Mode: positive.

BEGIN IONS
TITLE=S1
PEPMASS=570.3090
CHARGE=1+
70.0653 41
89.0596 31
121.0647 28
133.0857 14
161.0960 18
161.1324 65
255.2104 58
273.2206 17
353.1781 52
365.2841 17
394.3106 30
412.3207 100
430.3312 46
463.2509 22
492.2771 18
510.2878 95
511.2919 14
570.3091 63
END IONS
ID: Likely formula C29H47NO8S ([M+H]+, ion C29H48NO8S+). Class: Steroids and steroid derivatives. Retention time: 4.0 min.
Annotated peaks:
- 570.3091: C29H48NO8S+ (precursor)
- 510.2878: C27H44NO6S+
- 492.2771: C27H42NO5S+
- 463.2509: C26H39O5S+
- 430.3312: C27H44NO3+
- 412.3207: C27H42NO2+
- 394.3106: C27H40NO+
- 365.2841: C26H37O+
- 353.1781: C19H29O4S+
- 273.2206: C19H29O+
- 255.2104: C19H27+
- 161.1324: C12H17+
- 161.0960: C11H13O+
- 121.0647: C8H9O+
- 70.0653: C4H8N+

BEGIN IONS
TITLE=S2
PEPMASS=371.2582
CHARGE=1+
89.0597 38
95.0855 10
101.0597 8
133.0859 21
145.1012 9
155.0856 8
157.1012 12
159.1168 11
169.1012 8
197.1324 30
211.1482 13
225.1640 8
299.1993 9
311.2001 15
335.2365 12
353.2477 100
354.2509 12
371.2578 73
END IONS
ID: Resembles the [M+H-2H2O]+ spectrum of Cygnocholic acid (CC(CCC(=O)O)C1CC(O)C2C3C(O)CC4CC(O)CCC4(C)C3CCC12C, m/z 373.2737); the precursor differs by -H2. Ion formula C24H35O3+. The link is tentative. Retention time: 4.1 min.
Annotated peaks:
- 371.2578: C24H35O3+ (precursor)
- 353.2477: C24H33O2+
- 335.2365: C24H31O+
- 311.2001: C21H27O2+
- 299.1993: C20H27O2+
- 225.1640: C17H21+
- 211.1482: C16H19+
- 197.1324: C15H17+
- 169.1012: C13H13+
- 159.1168: C12H15+
- 157.1012: C12H13+
- 155.0856: C12H11+
- 145.1012: C11H13+
- 95.0855: C7H11+

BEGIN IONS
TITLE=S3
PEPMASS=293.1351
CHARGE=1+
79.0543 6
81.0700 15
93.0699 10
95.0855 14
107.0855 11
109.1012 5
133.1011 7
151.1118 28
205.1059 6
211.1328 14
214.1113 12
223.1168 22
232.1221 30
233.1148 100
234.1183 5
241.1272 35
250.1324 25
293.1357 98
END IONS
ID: Likely formula C14H22O5 ([M+Na]+, ion C14H22NaO5+). Retention time: 4.3 min.
Annotated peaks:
- 293.1357: C14H22NaO5+ (precursor)
- 233.1148: C12H18NaO3+
- 211.1328: C12H19O3+
- 205.1059: C9H17O5+
- 151.1118: C10H15O+
- 109.1012: C8H13+
- 107.0855: C8H11+
- 95.0855: C7H11+
- 93.0699: C7H9+
- 81.0700: C6H9+
- 79.0543: C6H7+

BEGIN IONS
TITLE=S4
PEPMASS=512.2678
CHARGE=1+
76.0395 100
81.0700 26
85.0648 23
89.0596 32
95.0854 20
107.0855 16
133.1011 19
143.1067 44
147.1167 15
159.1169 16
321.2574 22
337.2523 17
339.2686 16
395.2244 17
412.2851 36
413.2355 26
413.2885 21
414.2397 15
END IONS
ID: Composition C26H42NO7S+; not identified further. Class: Steroids and steroid derivatives. Retention time: 4.5 min.
Annotated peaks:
- 414.2397: C25H34O5+•
- 413.2885: C23H41O6+
- 413.2355: C22H37O5S+
- 412.2851: C26H38NO3+
- 395.2244: C22H35O4S+
- 339.2686: C24H35O+
- 337.2523: C24H33O+
- 321.2574: C24H33+
- 159.1169: C12H15+
- 147.1167: C11H15+
- 143.1067: C8H15O2+
- 107.0855: C8H11+
- 95.0854: C7H11+
- 85.0648: C5H9O+
- 81.0700: C6H9+
- 76.0395: C2H6NO2+
Possible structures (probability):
- CC(CCC(=O)NCC(=O)O)C1CCC2C3CC=C4CC(OS(=O)(=O)O)CCC4(C)C3CCC12C as [M+H]+ 0.11
- CC(CCC(=O)NCC(=O)O)C1CCC2C3C(O)CC4CC(OS(=O)(=O)O)CCC4(C)C3CCC12C as [M+H-H2O]+ 0.04
- other 0.85

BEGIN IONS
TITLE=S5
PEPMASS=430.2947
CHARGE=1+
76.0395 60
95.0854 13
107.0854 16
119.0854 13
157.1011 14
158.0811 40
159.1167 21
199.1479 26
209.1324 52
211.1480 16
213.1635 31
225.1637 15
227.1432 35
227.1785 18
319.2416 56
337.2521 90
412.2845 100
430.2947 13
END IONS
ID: Composition C26H40NO4+; not identified further. Class: Steroids and steroid derivatives. Retention time: 4.5 min.
Annotated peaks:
- 430.2947: C26H40NO4+ (precursor)
- 412.2845: C26H38NO3+
- 337.2521: C24H33O+
- 319.2416: C24H31+
- 227.1785: C17H23+
- 227.1432: C16H19O+
- 225.1637: C17H21+
- 213.1635: C16H21+
- 211.1480: C16H19+
- 209.1324: C16H17+
- 199.1479: C15H19+
- 159.1167: C12H15+
- 158.0811: C7H12NO3+
- 157.1011: C12H13+
- 119.0854: C9H11+
- 107.0854: C8H11+
- 95.0854: C7H11+
- 76.0395: C2H6NO2+

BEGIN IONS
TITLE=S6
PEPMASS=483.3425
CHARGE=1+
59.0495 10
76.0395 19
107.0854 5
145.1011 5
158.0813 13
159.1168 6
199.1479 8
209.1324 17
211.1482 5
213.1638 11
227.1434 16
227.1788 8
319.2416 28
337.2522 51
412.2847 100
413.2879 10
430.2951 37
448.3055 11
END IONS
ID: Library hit: glycocholic acid; C26H43NO6; [M+NH4]+; C1C(O)C2C(CC(O)C3(C)C(C(C)CCC(O)=NCC(=O)O)CCC23)C2(C)CCC(O)CC12. Isomers are not excluded. Class: Steroids and steroid derivatives. Retention time: 4.5 min.
Annotated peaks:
- 430.2951: C26H40NO4+
- 412.2847: C26H38NO3+
- 337.2522: C24H33O+
- 319.2416: C24H31+
- 227.1788: C17H23+
- 227.1434: C16H19O+
- 213.1638: C16H21+
- 211.1482: C16H19+
- 209.1324: C16H17+
- 199.1479: C15H19+
- 159.1168: C12H15+
- 158.0813: C7H12NO3+ (*C(C)CCC(O)=NCC(=O)O)
- 145.1011: C11H13+
- 107.0854: C8H11+
- 76.0395: C2H6NO2+

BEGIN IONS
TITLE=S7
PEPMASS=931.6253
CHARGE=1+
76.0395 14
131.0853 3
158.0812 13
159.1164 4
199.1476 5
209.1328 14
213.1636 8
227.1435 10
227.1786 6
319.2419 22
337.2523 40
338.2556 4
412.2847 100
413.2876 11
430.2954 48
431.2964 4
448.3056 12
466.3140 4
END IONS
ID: Composition C52H87N2O12+; not identified further. Class: Steroids and steroid derivatives. Retention time: 4.5 min.
Annotated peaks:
- 466.3140: C26H44NO6+
- 448.3056: C26H42NO5+
- 430.2954: C26H40NO4+
- 412.2847: C26H38NO3+
- 337.2523: C24H33O+
- 319.2419: C24H31+
- 227.1786: C17H23+
- 227.1435: C16H19O+
- 213.1636: C16H21+
- 209.1328: C16H17+
- 199.1476: C15H19+
- 159.1164: C12H15+
- 158.0812: C7H12NO3+
- 76.0395: C2H6NO2+
Possible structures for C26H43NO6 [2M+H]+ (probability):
- glycocholic acid, CC(CCC(=O)NCC(=O)O)C1CCC2C3C(O)CC4CC(O)CCC4(C)C3CC(O)C12C 0.30
- CC(CCC(=O)NCC(=O)O)C1CCC2C3(O)CCC4CC(O)CCC4(C)C3CC(O)C12C 0.08
- glycohyocholic acid, CC(CCC(=O)NCC(=O)O)C1CCC2C3C(O)C(O)C4CC(O)CCC4(C)C3CCC12C 0.05
- other 0.57

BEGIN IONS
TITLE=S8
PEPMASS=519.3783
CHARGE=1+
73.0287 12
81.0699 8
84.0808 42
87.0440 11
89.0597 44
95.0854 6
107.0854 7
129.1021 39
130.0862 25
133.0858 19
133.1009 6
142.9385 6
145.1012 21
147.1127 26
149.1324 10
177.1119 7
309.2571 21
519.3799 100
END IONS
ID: Likely formula C30H50N2O5 ([M+H]+, ion C30H51N2O5+). Retention time: 4.5 min.
Annotated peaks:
- 519.3799: C30H51N2O5+ (precursor)
- 309.2571: C23H33+
- 149.1324: C11H17+
- 147.1127: C6H15N2O2+
- 145.1012: C11H13+
- 130.0862: C6H12NO2+
- 129.1021: C6H13N2O+
- 107.0854: C8H11+
- 95.0854: C7H11+
- 87.0440: C4H7O2+
- 84.0808: C5H10N+
- 81.0699: C6H9+
- 73.0287: C3H5O2+
Possible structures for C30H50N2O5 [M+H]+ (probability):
- CC(CCC(=O)NC(CCCCN)C(=O)O)C1CCC2C3CCC4CC(O)CCC4(C)C3CC(=O)C12C (in silico) 0.07
- CC(=CCC(=O)NC(CCCCN)C(=O)O)C1CCC2C3C(O)CC4CC(O)CCC4(C)C3CCC12C (in silico) 0.04
- CC(CCC(=O)NC(CCCCN)C(=O)O)C12CCC3C4C(O)CC5CC(O)CCC5(C)C4CCC31C2 0.03
- other 0.86

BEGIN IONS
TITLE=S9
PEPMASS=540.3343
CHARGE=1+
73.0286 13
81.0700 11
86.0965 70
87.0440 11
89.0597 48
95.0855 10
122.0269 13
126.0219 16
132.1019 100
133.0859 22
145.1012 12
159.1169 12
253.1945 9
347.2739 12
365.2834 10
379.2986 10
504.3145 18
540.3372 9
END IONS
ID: Ion formula probably C29H50NO6S+. Retention time: 4.5 min.
Annotated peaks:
- 540.3372: C29H50NO6S+ (precursor)
- 504.3145: C29H46NO4S+
- 379.2986: C27H39O+
- 365.2834: C26H37O+
- 347.2739: C26H35+
- 253.1945: C19H25+
- 159.1169: C12H15+
- 145.1012: C11H13+
- 132.1019: C6H14NO2+
- 126.0219: C2H8NO3S+
- 122.0269: C3H8NO2S+
- 95.0855: C7H11+
- 87.0440: C4H7O2+
- 86.0965: C5H12N+
- 81.0700: C6H9+
- 73.0286: C3H5O2+

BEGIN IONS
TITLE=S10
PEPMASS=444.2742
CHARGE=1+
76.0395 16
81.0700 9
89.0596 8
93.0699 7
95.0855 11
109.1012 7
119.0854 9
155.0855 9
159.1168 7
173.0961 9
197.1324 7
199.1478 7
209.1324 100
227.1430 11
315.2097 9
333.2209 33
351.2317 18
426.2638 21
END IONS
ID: Composition C26H38NO5+; not identified further. Class: Steroids and steroid derivatives. Retention time: 4.6 min.
Annotated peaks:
- 426.2638: C26H36NO4+
- 351.2317: C24H31O2+
- 333.2209: C24H29O+
- 315.2097: C24H27+
- 227.1430: C16H19O+
- 209.1324: C16H17+
- 199.1478: C15H19+
- 197.1324: C15H17+
- 173.0961: C12H13O+
- 159.1168: C12H15+
- 155.0855: C12H11+
- 119.0854: C9H11+
- 109.1012: C8H13+
- 95.0855: C7H11+
- 93.0699: C7H9+
- 81.0700: C6H9+
- 76.0395: C2H6NO2+

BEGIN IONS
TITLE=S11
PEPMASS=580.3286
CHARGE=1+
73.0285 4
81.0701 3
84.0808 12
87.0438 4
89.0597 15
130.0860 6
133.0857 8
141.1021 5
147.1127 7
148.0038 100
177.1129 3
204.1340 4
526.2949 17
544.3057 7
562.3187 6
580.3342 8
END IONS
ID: Likely formula C29H51NO7S ([M+Na]+, ion C29H51NNaO7S+). Class: Steroids and steroid derivatives. Retention time: 4.6 min.
Annotated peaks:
- 580.3342: C29H51NNaO7S+ (precursor)
- 562.3187: C29H49NNaO6S+
- 148.0038: C2H7NNaO3S+
- 130.0860: C6H12NO2+
- 87.0438: C4H7O2+
- 84.0808: C5H10N+

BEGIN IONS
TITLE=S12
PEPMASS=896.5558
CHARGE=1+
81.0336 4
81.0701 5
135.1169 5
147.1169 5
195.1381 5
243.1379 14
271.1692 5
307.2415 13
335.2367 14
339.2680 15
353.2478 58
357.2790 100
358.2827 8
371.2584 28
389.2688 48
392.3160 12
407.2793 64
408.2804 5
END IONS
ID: Not annotated. Retention time: 4.6 min.

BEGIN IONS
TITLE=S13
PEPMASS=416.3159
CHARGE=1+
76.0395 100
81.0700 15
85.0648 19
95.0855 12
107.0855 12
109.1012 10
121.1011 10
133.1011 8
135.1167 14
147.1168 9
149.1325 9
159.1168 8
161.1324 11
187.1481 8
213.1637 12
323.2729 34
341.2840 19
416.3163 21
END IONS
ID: Composition C26H42NO3+; not identified further. Class: Steroids and steroid derivatives. Retention time: 4.7 min.
Annotated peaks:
- 416.3163: C26H42NO3+ (precursor)
- 341.2840: C24H37O+
- 323.2729: C24H35+
- 213.1637: C16H21+
- 187.1481: C14H19+
- 161.1324: C12H17+
- 159.1168: C12H15+
- 149.1325: C11H17+
- 147.1168: C11H15+
- 135.1167: C10H15+
- 121.1011: C9H13+
- 109.1012: C8H13+
- 107.0855: C8H11+
- 95.0855: C7H11+
- 85.0648: C5H9O+
- 81.0700: C6H9+
- 76.0395: C2H6NO2+

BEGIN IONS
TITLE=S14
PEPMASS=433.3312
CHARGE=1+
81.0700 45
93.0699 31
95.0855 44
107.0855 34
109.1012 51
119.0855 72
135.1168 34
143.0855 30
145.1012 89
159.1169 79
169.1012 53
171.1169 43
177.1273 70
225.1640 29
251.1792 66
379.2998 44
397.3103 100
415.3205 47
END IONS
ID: Composition C27H45O4+; not identified further. Class: Steroids and steroid derivatives. Retention time: 4.7 min.
Annotated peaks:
- 415.3205: C27H43O3+
- 397.3103: C27H41O2+
- 379.2998: C27H39O+
- 225.1640: C17H21+
- 177.1273: C12H17O+
- 171.1169: C13H15+
- 169.1012: C13H13+
- 159.1169: C12H15+
- 145.1012: C11H13+
- 143.0855: C11H11+
- 135.1168: C10H15+
- 119.0855: C9H11+
- 109.1012: C8H13+
- 107.0855: C8H11+
- 95.0855: C7H11+
- 93.0699: C7H9+
- 81.0700: C6H9+

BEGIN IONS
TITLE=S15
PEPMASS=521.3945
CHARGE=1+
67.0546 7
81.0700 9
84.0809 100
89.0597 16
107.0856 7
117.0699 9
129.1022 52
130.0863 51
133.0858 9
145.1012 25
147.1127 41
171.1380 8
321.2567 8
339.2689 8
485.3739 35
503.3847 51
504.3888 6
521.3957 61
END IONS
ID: Likely formula C30H52N2O5 ([M+H]+, ion C30H53N2O5+). Class: Steroids and steroid derivatives. Retention time: 4.8 min.
Annotated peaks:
- 521.3957: C30H53N2O5+ (precursor)
- 503.3847: C30H51N2O4+
- 485.3739: C30H49N2O3+
- 171.1380: C10H19O2+
- 147.1127: C6H15N2O2+
- 145.1012: C11H13+
- 130.0863: C6H12NO2+
- 129.1022: C6H13N2O+
- 117.0699: C9H9+
- 107.0856: C8H11+
- 84.0809: C5H10N+
- 81.0700: C6H9+
- 67.0546: C5H7+

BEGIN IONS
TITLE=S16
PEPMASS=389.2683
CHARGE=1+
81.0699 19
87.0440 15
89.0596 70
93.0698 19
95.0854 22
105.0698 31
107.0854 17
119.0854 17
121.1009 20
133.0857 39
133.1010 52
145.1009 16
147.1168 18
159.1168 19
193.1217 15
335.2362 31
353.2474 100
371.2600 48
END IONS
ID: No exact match. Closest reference: cholic acid, CC(CCC(=O)O)C1CCC2C3C(O)CC4CC(O)CCC4(C)C3CC(O)C12C ([M+H-H2O]+ 391.2843), shifted by -2.0157 (-H2). That gives C24H37O4+. The scaffold is a hypothesis. Retention time: 4.8 min.
Annotated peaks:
- 353.2474: C24H33O2+
- 335.2362: C24H31O+
- 193.1217: C12H17O2+
- 159.1168: C12H15+
- 147.1168: C11H15+
- 145.1009: C11H13+
- 121.1009: C9H13+
- 119.0854: C9H11+
- 107.0854: C8H11+
- 105.0698: C8H9+
- 95.0854: C7H11+
- 93.0698: C7H9+
- 81.0699: C6H9+

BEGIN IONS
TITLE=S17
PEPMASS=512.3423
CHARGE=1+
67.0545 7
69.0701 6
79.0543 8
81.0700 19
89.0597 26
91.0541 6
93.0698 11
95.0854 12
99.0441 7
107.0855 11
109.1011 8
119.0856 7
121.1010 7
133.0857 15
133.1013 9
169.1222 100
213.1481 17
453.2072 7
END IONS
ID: Likely formula C24H46O10 ([M+NH4]+, ion C24H50NO10+). Retention time: 4.9 min.
Annotated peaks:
- 213.1481: C12H21O3+
- 169.1222: C10H17O2+
- 121.1010: C9H13+
- 119.0856: C9H11+
- 109.1011: C8H13+
- 107.0855: C8H11+
- 99.0441: C5H7O2+
- 95.0854: C7H11+
- 93.0698: C7H9+
- 91.0541: C7H7+
- 89.0597: C4H9O2+
- 81.0700: C6H9+
- 79.0543: C6H7+
- 69.0701: C5H9+
- 67.0545: C5H7+

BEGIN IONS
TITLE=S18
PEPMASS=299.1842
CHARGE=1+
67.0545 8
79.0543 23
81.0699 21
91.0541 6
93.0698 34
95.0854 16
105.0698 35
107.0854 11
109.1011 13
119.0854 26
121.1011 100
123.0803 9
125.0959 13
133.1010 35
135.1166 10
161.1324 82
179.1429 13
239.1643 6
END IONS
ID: Likely formula C16H26O5 ([M+H]+, ion C16H27O5+). Retention time: 4.9 min.
Annotated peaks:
- 239.1643: C14H23O3+
- 179.1429: C12H19O+
- 161.1324: C12H17+
- 135.1166: C10H15+
- 125.0959: C8H13O+
- 123.0803: C8H11O+
- 121.1011: C9H13+
- 119.0854: C9H11+
- 109.1011: C8H13+
- 107.0854: C8H11+
- 105.0698: C8H9+
- 95.0854: C7H11+
- 93.0698: C7H9+
- 91.0541: C7H7+
- 81.0699: C6H9+
- 79.0543: C6H7+
- 67.0545: C5H7+

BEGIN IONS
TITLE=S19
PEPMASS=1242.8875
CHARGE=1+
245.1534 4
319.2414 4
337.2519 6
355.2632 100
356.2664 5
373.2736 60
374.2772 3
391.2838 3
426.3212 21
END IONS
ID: Not annotated. Retention time: 4.9 min.

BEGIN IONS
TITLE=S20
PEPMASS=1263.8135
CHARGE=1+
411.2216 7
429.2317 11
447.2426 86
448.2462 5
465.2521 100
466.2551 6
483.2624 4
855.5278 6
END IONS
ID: No annotation. Retention time: 4.9 min.

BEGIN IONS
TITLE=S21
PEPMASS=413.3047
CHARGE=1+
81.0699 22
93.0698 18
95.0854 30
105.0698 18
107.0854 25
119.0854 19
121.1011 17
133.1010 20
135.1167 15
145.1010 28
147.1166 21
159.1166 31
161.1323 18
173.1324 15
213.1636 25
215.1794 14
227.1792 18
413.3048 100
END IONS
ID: Composition C27H41O3+; not identified further. Class: Steroids and steroid derivatives. Retention time: 5.0 min.
Annotated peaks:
- 413.3048: C27H41O3+ (precursor)
- 227.1792: C17H23+
- 215.1794: C16H23+
- 213.1636: C16H21+
- 173.1324: C13H17+
- 161.1323: C12H17+
- 159.1166: C12H15+
- 147.1166: C11H15+
- 145.1010: C11H13+
- 135.1167: C10H15+
- 121.1011: C9H13+
- 119.0854: C9H11+
- 107.0854: C8H11+
- 105.0698: C8H9+
- 95.0854: C7H11+
- 93.0698: C7H9+
- 81.0699: C6H9+

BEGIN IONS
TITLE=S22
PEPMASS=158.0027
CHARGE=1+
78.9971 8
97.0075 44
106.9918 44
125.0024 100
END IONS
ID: No confident match or formula. Retention time: 5.0 min.

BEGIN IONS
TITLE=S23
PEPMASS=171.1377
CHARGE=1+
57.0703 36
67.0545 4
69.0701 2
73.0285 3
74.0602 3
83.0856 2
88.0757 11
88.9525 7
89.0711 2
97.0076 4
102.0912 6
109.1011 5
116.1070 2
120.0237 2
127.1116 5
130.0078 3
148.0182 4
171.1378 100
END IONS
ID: Composition C10H19O2+; not identified further. Retention time: 5.0 min.
Annotated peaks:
- 171.1378: C10H19O2+ (precursor)
- 127.1116: C8H15O+
- 109.1011: C8H13+
- 83.0856: C6H11+
- 73.0285: C3H5O2+
- 69.0701: C5H9+
- 67.0545: C5H7+
- 57.0703: C4H9+

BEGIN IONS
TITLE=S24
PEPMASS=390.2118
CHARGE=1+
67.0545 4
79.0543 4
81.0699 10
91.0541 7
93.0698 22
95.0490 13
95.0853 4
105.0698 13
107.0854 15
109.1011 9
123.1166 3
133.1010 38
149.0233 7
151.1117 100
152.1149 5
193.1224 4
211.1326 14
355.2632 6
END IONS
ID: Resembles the [M+NH4]+ spectrum of Artesunate (CC1CCC2C(C)C(OC(=O)CCC(=O)O)OC3OC4(C)CCC1C32OO4, m/z 402.2122); the precursor differs by -C. Formula C18H28O8, [M+NH4]+. The formula is firmer than the structure. Retention time: 5.0 min.
Annotated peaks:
- 151.1117: C10H15O+
- 123.1166: C9H15+
- 109.1011: C8H13+
- 107.0854: C8H11+
- 105.0698: C8H9+
- 95.0853: C7H11+
- 95.0490: C6H7O+
- 93.0698: C7H9+
- 91.0541: C7H7+
- 81.0699: C6H9+
- 79.0543: C6H7+
- 67.0545: C5H7+

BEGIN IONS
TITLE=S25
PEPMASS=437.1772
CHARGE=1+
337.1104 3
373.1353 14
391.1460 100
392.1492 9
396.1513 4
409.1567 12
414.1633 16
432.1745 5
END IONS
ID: No annotation. Retention time: 5.2 min.

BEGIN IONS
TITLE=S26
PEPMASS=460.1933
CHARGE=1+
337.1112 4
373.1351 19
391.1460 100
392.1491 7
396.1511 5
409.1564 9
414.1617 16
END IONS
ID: No annotation. Retention time: 5.2 min.

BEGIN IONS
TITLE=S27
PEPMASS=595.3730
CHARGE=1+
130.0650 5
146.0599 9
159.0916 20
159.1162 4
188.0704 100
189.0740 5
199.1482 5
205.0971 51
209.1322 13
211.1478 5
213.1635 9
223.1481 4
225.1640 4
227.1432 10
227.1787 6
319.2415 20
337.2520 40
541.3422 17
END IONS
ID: C35H50N2O6, seen as [M+H]+. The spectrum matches Trp-CA, CC(CCC(=O)NC(Cc1c[nH]c2ccccc12)C(=O)O)C1CCC2C3C(O)CC4CC(O)CCC4(C)C3CC(O)C12C (MSI level 2). Retention time: 5.2 min.
Annotated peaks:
- 541.3422: C35H45N2O3+
- 337.2520: C24H33O+
- 319.2415: C24H31+
- 227.1787: C17H23+
- 227.1432: C16H19O+
- 225.1640: C17H21+
- 223.1481: C17H19+
- 213.1635: C16H21+
- 211.1478: C16H19+
- 209.1322: C16H17+
- 205.0971: C11H13N2O2+ (*NC(Cc1c[nH]c2ccccc12)C(=O)O)
- 199.1482: C15H19+
- 188.0704: C11H10NO2+ (*C(Cc1c[nH]c2ccccc12)C(=O)O)
- 159.1162: C12H15+
- 159.0916: C10H11N2+ tryptophan immonium
- 146.0599: C9H8NO+
- 130.0650: C9H8N+ indolylmethyl (quinolinium)

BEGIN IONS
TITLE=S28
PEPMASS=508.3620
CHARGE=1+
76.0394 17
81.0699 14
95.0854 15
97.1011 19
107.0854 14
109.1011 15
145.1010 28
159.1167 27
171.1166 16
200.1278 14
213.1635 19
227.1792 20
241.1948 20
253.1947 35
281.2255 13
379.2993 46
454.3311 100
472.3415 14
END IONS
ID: Level 3: related to the [M+H]+ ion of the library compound, CC(CCCNCC(=O)O)C1CCC2C3C(O)CC4CC(O)CCC4(C)C3CC(O)C12C, with +C3H4O (+56.0262 Da). Ion C29H50NO6+, neutral C29H49NO6. The formula is firmer than the structure. Retention time: 5.2 min.
Annotated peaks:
- 472.3415: C29H46NO4+
- 454.3311: C29H44NO3+
- 379.2993: C27H39O+
- 253.1947: C19H25+
- 241.1948: C18H25+
- 227.1792: C17H23+
- 213.1635: C16H21+
- 200.1278: C10H18NO3+
- 171.1166: C13H15+
- 159.1167: C12H15+
- 145.1010: C11H13+
- 109.1011: C8H13+
- 107.0854: C8H11+
- 95.0854: C7H11+
- 81.0699: C6H9+

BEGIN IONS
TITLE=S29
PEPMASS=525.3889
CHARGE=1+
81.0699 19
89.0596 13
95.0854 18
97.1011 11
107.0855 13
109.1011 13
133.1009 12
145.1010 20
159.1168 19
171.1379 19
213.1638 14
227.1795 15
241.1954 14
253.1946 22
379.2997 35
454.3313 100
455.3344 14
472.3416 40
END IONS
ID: Level 3: related to the [M+NH4]+ ion of trihydroxycholestanoic acid, CC(CCCC(C)C1CCC2C3C(O)CC4CC(O)CCC4(C)C3CC(O)C12C)C(=O)O, with +C2H3NO (+57.0215 Da). That gives C29H49NO6 ([M+NH4]+). The formula is firmer than the structure. Retention time: 5.3 min.
Annotated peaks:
- 472.3416: C29H46NO4+
- 454.3313: C29H44NO3+
- 379.2997: C27H39O+
- 253.1946: C19H25+
- 241.1954: C18H25+
- 227.1795: C17H23+
- 213.1638: C16H21+
- 159.1168: C12H15+
- 145.1010: C11H13+
- 109.1011: C8H13+
- 107.0855: C8H11+
- 97.1011: C7H13+
- 95.0854: C7H11+
- 81.0699: C6H9+

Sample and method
Source: Homo sapiens
Instrument: Q Exactive
Study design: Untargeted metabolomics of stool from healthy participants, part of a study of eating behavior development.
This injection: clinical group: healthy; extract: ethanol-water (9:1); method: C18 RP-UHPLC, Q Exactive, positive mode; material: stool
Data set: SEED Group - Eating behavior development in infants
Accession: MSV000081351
